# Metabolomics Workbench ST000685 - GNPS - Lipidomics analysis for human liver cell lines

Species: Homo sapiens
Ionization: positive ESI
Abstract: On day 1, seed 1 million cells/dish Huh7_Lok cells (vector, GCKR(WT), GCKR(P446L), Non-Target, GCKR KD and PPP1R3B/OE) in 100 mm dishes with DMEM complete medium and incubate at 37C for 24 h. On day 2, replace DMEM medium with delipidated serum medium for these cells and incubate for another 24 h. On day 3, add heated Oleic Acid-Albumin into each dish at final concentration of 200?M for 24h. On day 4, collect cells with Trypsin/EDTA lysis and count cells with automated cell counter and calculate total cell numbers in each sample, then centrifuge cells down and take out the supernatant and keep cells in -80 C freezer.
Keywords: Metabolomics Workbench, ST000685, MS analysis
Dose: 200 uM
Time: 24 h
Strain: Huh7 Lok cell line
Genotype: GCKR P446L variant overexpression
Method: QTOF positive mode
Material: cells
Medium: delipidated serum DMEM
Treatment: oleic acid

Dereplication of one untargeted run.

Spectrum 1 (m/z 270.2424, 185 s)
Dominant: 175.1469 [C13H19+ (loss of C3H13NO2)]	193.1576 [C13H21O+ (loss of C3H11NO)]	228.1945 [C13H26NO2+ (loss of C3H6)]	270.2414 [C16H32NO2+ precursor] | Intermediate: 55.0580	67.0552 [C5H7+]	95.0862 [C7H11+]	109.1017 [C8H13+]	211.1671 [C13H23O2+ (loss of C3H9N)] | Minor: 81.0699 [C6H9+]	83.0874	93.0733	97.0670	107.0867 [C8H11+]	119.0864 [C9H11+]	121.1004 [C9H13+]	133.0994	137.0955 [C9H13O+]	147.1165 [C11H15+]	149.1332	151.1485 [C11H19+]	253.1620
-> Composition C16H32NO2+; not identified further. Estimated probability 0.98.

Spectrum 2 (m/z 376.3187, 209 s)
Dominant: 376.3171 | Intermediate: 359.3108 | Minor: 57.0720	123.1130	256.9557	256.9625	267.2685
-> Unassigned.

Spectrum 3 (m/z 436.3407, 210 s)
Dominant: 149.0224 [C8H5O3+]	391.2838 [C24H39O4+ (loss of C2H7N)]	436.3415 [C26H46NO4+ precursor] | Intermediate: 279.1584 [C16H23O4+]	419.3061	419.3742 | Minor: 57.0696	71.0887	88.1122	89.0553	113.1315 [C8H17+]	167.0329 [C8H7O4+]	184.0736	261.1430	307.1029	308.3011	343.0060	348.2931	376.2579
-> Ion C26H46NO4+, likely [M+NH4]+ of C26H42O4; structure open. Class: Benzene and substituted derivatives. Estimated probability 0.93.
